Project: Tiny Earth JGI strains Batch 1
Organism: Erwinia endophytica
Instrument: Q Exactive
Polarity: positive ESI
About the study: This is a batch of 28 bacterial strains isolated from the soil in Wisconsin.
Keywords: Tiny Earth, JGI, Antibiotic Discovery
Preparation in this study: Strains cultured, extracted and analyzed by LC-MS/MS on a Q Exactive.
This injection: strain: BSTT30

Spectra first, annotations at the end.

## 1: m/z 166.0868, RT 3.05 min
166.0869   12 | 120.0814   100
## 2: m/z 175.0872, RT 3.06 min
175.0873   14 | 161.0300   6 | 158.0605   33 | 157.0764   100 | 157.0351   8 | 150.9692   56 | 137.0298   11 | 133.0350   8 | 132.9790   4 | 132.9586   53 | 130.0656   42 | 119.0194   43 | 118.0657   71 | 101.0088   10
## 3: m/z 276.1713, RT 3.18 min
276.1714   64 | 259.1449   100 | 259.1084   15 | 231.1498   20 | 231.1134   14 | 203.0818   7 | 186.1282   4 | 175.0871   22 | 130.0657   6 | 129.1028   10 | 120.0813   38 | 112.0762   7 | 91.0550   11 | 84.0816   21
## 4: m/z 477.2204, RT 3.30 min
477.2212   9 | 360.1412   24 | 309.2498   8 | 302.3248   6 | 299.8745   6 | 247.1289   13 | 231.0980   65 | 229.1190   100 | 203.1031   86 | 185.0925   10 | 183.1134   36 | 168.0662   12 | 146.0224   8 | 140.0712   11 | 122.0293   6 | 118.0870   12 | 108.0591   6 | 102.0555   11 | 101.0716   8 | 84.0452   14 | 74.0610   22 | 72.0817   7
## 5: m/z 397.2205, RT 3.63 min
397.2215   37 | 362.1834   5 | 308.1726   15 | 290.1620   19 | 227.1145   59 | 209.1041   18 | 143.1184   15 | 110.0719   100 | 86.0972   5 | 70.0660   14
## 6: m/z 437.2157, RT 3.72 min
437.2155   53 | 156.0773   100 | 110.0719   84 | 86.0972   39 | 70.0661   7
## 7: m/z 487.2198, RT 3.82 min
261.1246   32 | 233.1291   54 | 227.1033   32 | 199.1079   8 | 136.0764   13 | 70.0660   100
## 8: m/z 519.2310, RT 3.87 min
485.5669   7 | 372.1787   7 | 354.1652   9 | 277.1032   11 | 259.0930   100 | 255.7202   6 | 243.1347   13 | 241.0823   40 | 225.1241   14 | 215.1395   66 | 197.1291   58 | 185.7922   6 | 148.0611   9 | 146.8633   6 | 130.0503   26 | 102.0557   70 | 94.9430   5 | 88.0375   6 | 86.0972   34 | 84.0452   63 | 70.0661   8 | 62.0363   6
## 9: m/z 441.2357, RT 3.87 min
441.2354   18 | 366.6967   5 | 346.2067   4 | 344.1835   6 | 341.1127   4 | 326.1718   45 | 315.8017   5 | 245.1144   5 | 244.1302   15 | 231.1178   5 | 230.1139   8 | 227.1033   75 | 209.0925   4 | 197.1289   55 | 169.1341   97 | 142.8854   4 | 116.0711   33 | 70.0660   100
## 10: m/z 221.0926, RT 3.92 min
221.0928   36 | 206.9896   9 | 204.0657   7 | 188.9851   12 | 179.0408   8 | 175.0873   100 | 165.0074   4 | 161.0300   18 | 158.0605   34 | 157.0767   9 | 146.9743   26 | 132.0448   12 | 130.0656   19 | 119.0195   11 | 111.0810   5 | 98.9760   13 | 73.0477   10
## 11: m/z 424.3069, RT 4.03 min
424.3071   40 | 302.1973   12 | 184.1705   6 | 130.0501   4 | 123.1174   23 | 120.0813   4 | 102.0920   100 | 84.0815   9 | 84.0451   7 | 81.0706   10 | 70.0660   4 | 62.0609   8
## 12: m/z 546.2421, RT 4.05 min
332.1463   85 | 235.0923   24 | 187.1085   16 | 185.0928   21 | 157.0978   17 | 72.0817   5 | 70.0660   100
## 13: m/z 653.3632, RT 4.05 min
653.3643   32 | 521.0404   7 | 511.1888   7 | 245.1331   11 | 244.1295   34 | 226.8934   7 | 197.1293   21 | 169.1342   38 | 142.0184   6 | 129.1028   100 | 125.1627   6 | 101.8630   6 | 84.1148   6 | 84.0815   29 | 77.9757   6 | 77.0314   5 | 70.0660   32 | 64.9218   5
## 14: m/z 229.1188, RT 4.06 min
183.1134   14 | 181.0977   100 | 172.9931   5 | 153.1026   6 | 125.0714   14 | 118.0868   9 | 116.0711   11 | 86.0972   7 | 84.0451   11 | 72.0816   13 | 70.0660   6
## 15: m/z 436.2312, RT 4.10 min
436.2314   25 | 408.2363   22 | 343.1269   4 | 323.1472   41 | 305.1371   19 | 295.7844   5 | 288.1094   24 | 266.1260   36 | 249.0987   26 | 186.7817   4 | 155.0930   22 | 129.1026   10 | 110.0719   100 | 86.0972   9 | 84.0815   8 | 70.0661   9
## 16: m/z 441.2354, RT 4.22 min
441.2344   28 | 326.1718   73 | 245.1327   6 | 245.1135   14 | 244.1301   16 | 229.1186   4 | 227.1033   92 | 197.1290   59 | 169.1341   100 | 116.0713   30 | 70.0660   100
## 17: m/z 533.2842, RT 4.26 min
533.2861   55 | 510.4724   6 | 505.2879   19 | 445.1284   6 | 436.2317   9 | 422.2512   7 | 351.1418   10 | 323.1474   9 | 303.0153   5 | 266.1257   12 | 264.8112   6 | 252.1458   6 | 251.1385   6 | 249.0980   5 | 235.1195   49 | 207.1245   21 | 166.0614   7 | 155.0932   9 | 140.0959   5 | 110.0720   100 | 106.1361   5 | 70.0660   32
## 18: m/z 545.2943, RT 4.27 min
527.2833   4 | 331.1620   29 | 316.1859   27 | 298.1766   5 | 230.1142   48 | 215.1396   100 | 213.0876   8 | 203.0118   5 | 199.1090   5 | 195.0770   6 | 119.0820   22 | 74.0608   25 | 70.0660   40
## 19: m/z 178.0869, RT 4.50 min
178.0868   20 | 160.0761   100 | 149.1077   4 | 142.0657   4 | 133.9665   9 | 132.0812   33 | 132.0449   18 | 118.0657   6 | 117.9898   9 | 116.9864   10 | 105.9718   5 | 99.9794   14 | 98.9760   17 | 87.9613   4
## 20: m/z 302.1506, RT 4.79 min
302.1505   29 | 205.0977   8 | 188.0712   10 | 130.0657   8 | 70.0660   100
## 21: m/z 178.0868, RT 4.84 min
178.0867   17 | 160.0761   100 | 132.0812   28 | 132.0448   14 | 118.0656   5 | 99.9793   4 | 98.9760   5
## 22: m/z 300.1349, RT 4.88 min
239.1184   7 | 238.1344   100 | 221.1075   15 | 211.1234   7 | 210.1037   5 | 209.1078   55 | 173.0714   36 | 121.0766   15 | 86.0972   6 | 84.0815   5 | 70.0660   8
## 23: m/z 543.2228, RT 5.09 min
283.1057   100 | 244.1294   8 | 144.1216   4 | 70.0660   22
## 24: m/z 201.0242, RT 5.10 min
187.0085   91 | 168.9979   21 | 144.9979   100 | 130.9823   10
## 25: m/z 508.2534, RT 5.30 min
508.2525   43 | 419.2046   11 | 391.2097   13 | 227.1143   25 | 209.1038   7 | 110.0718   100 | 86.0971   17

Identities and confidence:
1 (166.0868): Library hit: Phenylalanine; C9H11NO2; [M+H]+; NC(Cc1ccccc1)C(=O)O.
Peaks:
120.0814 = C8H10N+ (loss of CH2O2)
166.0869 = C9H12NO2+ precursor
2 (175.0872): Composition C10H11N2O+; not identified further. Possibly formed in the source. Confidence 0.92.
Peaks:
118.0657 = C8H8N+ (loss of C2H3NO)
130.0656 = C9H8N+ (loss of CH3NO)
157.0764 = C10H9N2+ (loss of H2O)
158.0605 = C10H8NO+ (loss of NH3)
175.0873 = C10H11N2O+ precursor
3 (276.1713): Ion formula probably C15H22N3O2+. Confidence 0.58.
Peaks:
84.0816 = C5H10N+
91.0550 = C7H7+
112.0762 = C6H10NO+
120.0813 = C8H10N+
129.1028 = C6H13N2O+
130.0657 = C9H8N+
175.0871 = C10H11N2O+
186.1282 = C13H16N+ (loss of C2H6N2O2)
203.0818 = C11H11N2O2+ (loss of C4H11N)
231.1134 = C13H15N2O2+ (loss of C2H7N)
231.1498 = C14H19N2O+ (loss of CH3NO)
259.1449 = C15H19N2O2+ (loss of NH3)
276.1714 = C15H22N3O2+ precursor
Chance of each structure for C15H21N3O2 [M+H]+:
3-(4-aminobutyl)-6-benzylpiperazine-2,5-dione, NCCCCC1NC(=O)C(Cc2ccccc2)NC1=O: 0.38
other: 0.62
4 (477.2204): C19H33N4O10+; most likely C19H32N4O10 as [M+H]+. No structure assigned.
Peaks:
72.0817 = C4H10N+
74.0610 = C3H8NO+
84.0452 = C4H6NO+
101.0716 = C4H9N2O+
102.0555 = C4H8NO2+
118.0870 = C5H12NO2+
140.0712 = C7H10NO2+
168.0662 = C8H10NO3+
183.1134 = C9H15N2O2+
185.0925 = C8H13N2O3+
203.1031 = C8H15N2O4+
229.1190 = C10H17N2O4+
231.0980 = C9H15N2O5+
247.1289 = C10H19N2O5+
360.1412 = C14H22N3O8+
477.2212 = C19H33N4O10+ precursor
Chance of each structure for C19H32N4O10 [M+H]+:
CC(C)C(NC(=O)C(CCC(=O)O)NC(=O)C(CCC(=O)O)NC(=O)C(N)C(C)O)C(=O)O (in silico): 0.16
other: 0.84
5 (397.2205): C17H29N6O5+; most likely C17H28N6O5 as [M+H]+. No structure assigned. Likely class: Polypeptides.
Peaks:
70.0660 = C4H8N+
86.0972 = C5H12N+
110.0719 = C5H8N3+
143.1184 = C7H15N2O+
209.1041 = C9H13N4O2+
227.1145 = C9H15N4O3+
290.1620 = C14H20N5O2+
308.1726 = C14H22N5O3+ (loss of C3H7NO2)
362.1834 = C17H24N5O4+ (loss of H2O + NH3)
397.2215 = C17H29N6O5+ precursor
Chance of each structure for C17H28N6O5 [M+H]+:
CC(C)CC(NC(=O)CN)C(=O)NC(Cc1cnc[nH]1)C(=O)NC(C)C(=O)O (in silico): 0.12
CCC(C)C(NC(=O)CN)C(=O)NC(Cc1cnc[nH]1)C(=O)NC(C)C(=O)O (in silico): 0.10
other: 0.78
6 (437.2157): Composition C19H29N6O6+; not identified further. Confidence 0.96.
Peaks:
70.0661 = C4H8N+
86.0972 = C5H12N+
110.0719 = C5H8N3+
156.0773 = C6H10N3O2+
437.2155 = C19H29N6O6+ precursor
7 (487.2198): Composition C24H31N4O7+; not identified further.
Peaks:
70.0660 = C4H8N+
136.0764 = C8H10NO+
199.1079 = C9H15N2O3+
227.1033 = C10H15N2O4+
233.1291 = C13H17N2O2+
261.1246 = C14H17N2O3+
8 (519.2310): C21H35N4O11+; most likely C21H34N4O11 as [M+H]+. No structure assigned. Confidence 0.97.
Peaks:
70.0661 = C4H8N+
84.0452 = C4H6NO+
86.0972 = C5H12N+
102.0557 = C4H8NO2+
130.0503 = C5H8NO3+
148.0611 = C5H10NO4+
197.1291 = C10H17N2O2+
215.1395 = C10H19N2O3+
225.1241 = C11H17N2O3+
241.0823 = C10H13N2O5+
243.1347 = C11H19N2O4+
259.0930 = C10H15N2O6+
277.1032 = C10H17N2O7+
372.1787 = C16H26N3O7+
Chance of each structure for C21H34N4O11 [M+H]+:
CC(C)CC(NC(=O)C(N)CCC(=O)O)C(=O)NC(CCC(=O)O)C(=O)NC(CCC(=O)O)C(=O)O (in silico): 0.15
other: 0.85
9 (441.2357): C20H33N4O7+; most likely C20H32N4O7 as [M+H]+. No structure assigned.
Peaks:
70.0660 = C4H8N+
116.0711 = C5H10NO2+
169.1341 = C9H17N2O+
197.1289 = C10H17N2O2+
209.0925 = C10H13N2O3+
227.1033 = C10H15N2O4+
230.1139 = C9H16N3O4+
231.1178 = C18H15+
244.1302 = C10H18N3O4+
245.1144 = C10H17N2O5+
326.1718 = C15H24N3O5+
344.1835 = C15H26N3O6+ (loss of C5H7NO)
441.2354 = C20H33N4O7+ precursor
Chance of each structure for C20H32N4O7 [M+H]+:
CC(C)C(NC(=O)C1CCCN1)C(=O)NC(CCC(=O)O)C(=O)N1CCCC1C(=O)O (in silico): 0.22
other: 0.78
10 (221.0926): C11H13N2O3+; most likely C11H12N2O3 as [M+H]+. No structure assigned. Confidence 0.91.
Peaks:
111.0810 = C7H11O+
130.0656 = C9H8N+ (loss of C2H5NO3)
132.0448 = C8H6NO+ (loss of C3H7NO2)
157.0767 = C10H9N2+ (loss of CH2O2 + H2O)
158.0605 = C10H8NO+ (loss of CH5NO2)
175.0873 = C10H11N2O+ (loss of CH2O2)
204.0657 = C11H10NO3+ (loss of NH3)
221.0928 = C11H13N2O3+ precursor
Chance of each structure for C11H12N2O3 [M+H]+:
Oxindolylalanine, NC(CC1C(=O)Nc2ccccc21)C(=O)O: 0.07
2-hydroxy-tryptophan, NC(Cc1c(O)[nH]c2ccccc12)C(=O)O: 0.04
other: 0.89
11 (424.3069): Composition C24H42NO5+; not identified further. Confidence 0.99.
Peaks:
62.0609 = C2H8NO+
70.0660 = C4H8N+
81.0706 = C6H9+
84.0451 = C4H6NO+
84.0815 = C5H10N+
102.0920 = C5H12NO+
120.0813 = C8H10N+
123.1174 = C9H15+
130.0501 = C5H8NO3+
184.1705 = C11H22NO+
302.1973 = C15H28NO5+
424.3071 = C24H42NO5+ precursor
12 (546.2421): C22H36N5O11+; most likely C22H35N5O11 as [M+H]+. No structure assigned. Confidence 0.98.
Peaks:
70.0660 = C4H8N+
72.0817 = C4H10N+
157.0978 = C7H13N2O2+
185.0928 = C8H13N2O3+
187.1085 = C8H15N2O3+
332.1463 = C13H22N3O7+
Chance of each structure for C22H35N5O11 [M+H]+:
CC(C)C(NC(=O)C(N)CC(=O)O)C(=O)N1CCCC1C(=O)NC(CO)C(=O)NC(CCC(=O)O)C(=O)O (in silico): 0.08
CC(C)C(N)C(=O)NC(CC(=O)O)C(=O)N1CCCC1C(=O)NC(CO)C(=O)NC(CCC(=O)O)C(=O)O (in silico): 0.04
other: 0.88
13 (653.3632): C29H49N8O9+; most likely C29H48N8O9 as [M+H]+. No structure assigned.
Peaks:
70.0660 = C4H8N+
84.0815 = C5H10N+
129.1028 = C6H13N2O+
169.1342 = C9H17N2O+
197.1293 = C10H17N2O2+
244.1295 = C10H18N3O4+
653.3643 = C29H49N8O9+ precursor
14 (229.1188): Composition C10H17N2O4+; not identified further.
Peaks:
70.0660 = C4H8N+
72.0816 = C4H10N+
84.0451 = C4H6NO+
86.0972 = C5H12N+
116.0711 = C5H10NO2+
118.0868 = C5H12NO2+
125.0714 = C6H9N2O+
153.1026 = C8H13N2O+ (loss of C2H4O3)
181.0977 = C9H13N2O2+ (loss of CH4O2)
183.1134 = C9H15N2O2+ (loss of CH2O2)
15 (436.2312): C19H30N7O5+; most likely C19H29N7O5 as [M+H]+. No structure assigned.
Peaks:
70.0661 = C4H8N+
84.0815 = C5H10N+
86.0972 = C5H12N+
110.0719 = C5H8N3+
129.1026 = C6H13N2O+
155.0930 = C6H11N4O+
249.0987 = C11H13N4O3+
266.1260 = C11H16N5O3+
288.1094 = C13H14N5O3+
305.1371 = C13H17N6O3+
323.1472 = C13H19N6O4+
408.2363 = C18H30N7O4+ (loss of CO)
436.2314 = C19H30N7O5+ precursor
16 (441.2354): C20H33N4O7+; most likely C20H32N4O7 as [M+H]+. No structure assigned. Confidence 0.97.
Peaks:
70.0660 = C4H8N+
116.0713 = C5H10NO2+
169.1341 = C9H17N2O+
197.1290 = C10H17N2O2+
227.1033 = C10H15N2O4+
229.1186 = C10H17N2O4+
244.1301 = C10H18N3O4+
245.1135 = C10H17N2O5+
326.1718 = C15H24N3O5+
441.2344 = C20H33N4O7+ precursor
Chance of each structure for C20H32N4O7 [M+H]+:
CC(C)C(NC(=O)C1CCCN1)C(=O)NC(CCC(=O)O)C(=O)N1CCCC1C(=O)O (in silico): 0.22
other: 0.78
17 (533.2842): C24H37N8O6+; most likely C24H36N8O6 as [M+H]+. No structure assigned.
Peaks:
70.0660 = C4H8N+
110.0720 = C5H8N3+
155.0932 = C6H11N4O+
166.0614 = C7H8N3O2+
207.1245 = C10H15N4O+
235.1195 = C11H15N4O2+
266.1257 = C11H16N5O3+
323.1474 = C13H19N6O4+
351.1418 = C14H19N6O5+
422.2512 = C19H32N7O4+
436.2317 = C19H30N7O5+ (loss of C5H7NO)
533.2861 = C24H37N8O6+ precursor
18 (545.2943): C23H41N6O9+; most likely C23H40N6O9 as [M+H]+. No structure assigned. Likely class: Polypeptides. Confidence 0.96.
Peaks:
70.0660 = C4H8N+
74.0608 = C3H8NO+
119.0820 = C4H11N2O2+
195.0770 = C9H11N2O3+
199.1090 = C9H15N2O3+
213.0876 = C9H13N2O4+
215.1396 = C10H19N2O3+
230.1142 = C9H16N3O4+
298.1766 = C14H24N3O4+
316.1859 = C12H24N6O4+•
331.1620 = C13H23N4O6+
527.2833 = C23H39N6O8+ (loss of H2O)
19 (178.0869): Composition C10H12NO2+; not identified further. This ion alone may not settle the call. Confidence 0.94.
Peaks:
118.0657 = C8H8N+ (loss of C2H4O2)
132.0449 = C8H6NO+ (loss of C2H6O)
132.0812 = C9H10N+ (loss of CH2O2)
142.0657 = C10H8N+ (loss of 2 H2O)
160.0761 = C10H10NO+ (loss of H2O)
178.0868 = C10H12NO2+ precursor
20 (302.1506): C16H20N3O3+; most likely C16H19N3O3 as [M+H]+. No structure assigned. Confidence 1.00.
Peaks:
70.0660 = C4H8N+
130.0657 = C9H8N+
188.0712 = C11H10NO2+
205.0977 = C11H13N2O2+ (loss of C5H7NO)
302.1505 = C16H20N3O3+ precursor
Chance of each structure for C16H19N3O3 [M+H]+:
prolyltryptophan, O=C(O)C(Cc1c[nH]c2ccccc12)NC(=O)C1CCCN1: 0.63
other: 0.37
21 (178.0868): C10H12NO2+; most likely C10H11NO2 as [M+H]+. No structure assigned.
Peaks:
118.0656 = C8H8N+ (loss of C2H4O2)
132.0448 = C8H6NO+ (loss of C2H6O)
132.0812 = C9H10N+ (loss of CH2O2)
160.0761 = C10H10NO+ (loss of H2O)
178.0867 = C10H12NO2+ precursor
Chance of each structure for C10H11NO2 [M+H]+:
3-(2-hydroxyethyl)-1,3-dihydroindol-2-one, O=C1Nc2ccccc2C1CCO: 0.06
3-hydroxy-1,3,4,5-tetrahydro-1-benzazepin-2-one, O=C1Nc2ccccc2CCC1O: 0.06
3a-Hydroxyfuroindoline, OC12CCOC1Nc1ccccc12: 0.04
CC1c2ccccc2NC(=O)C1O (in silico): 0.03
other: 0.81
22 (300.1349): C16H18N3O3+; most likely C16H17N3O3 as [M+H]+. No structure assigned.
Peaks:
70.0660 = C4H8N+
84.0815 = C5H10N+
86.0972 = C5H12N+
121.0766 = C7H9N2+
173.0714 = C10H9N2O+
209.1078 = C14H13N2+ (loss of C2H5NO3)
210.1037 = C13H12N3+ (loss of C3H6O3)
211.1234 = C14H15N2+ (loss of C2H3NO3)
221.1075 = C15H13N2+ (loss of CH5NO3)
238.1344 = C15H16N3+ (loss of CH2O3)
239.1184 = C15H15N2O+ (loss of CH3NO2)
23 (543.2228): Composition C28H32N4NaO6+; not identified further. This ion alone may not settle the call.
Peaks:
70.0660 = C4H8N+
244.1294 = C10H18N3O4+
24 (201.0242): Unknown.
25 (508.2534): C22H34N7O7+; most likely C22H33N7O7 as [M+H]+. No structure assigned.
Peaks:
86.0971 = C5H12N+
110.0718 = C5H8N3+
209.1038 = C9H13N4O2+
391.2097 = C18H27N6O4+
419.2046 = C19H27N6O5+ (loss of C3H7NO2)
508.2525 = C22H34N7O7+ precursor
Chance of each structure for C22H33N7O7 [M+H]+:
CCC(C)C(NC(=O)CNC(=O)C1CCC(=O)N1)C(=O)NC(Cc1cnc[nH]1)C(=O)NC(C)C(=O)O (in silico): 0.21
other: 0.79
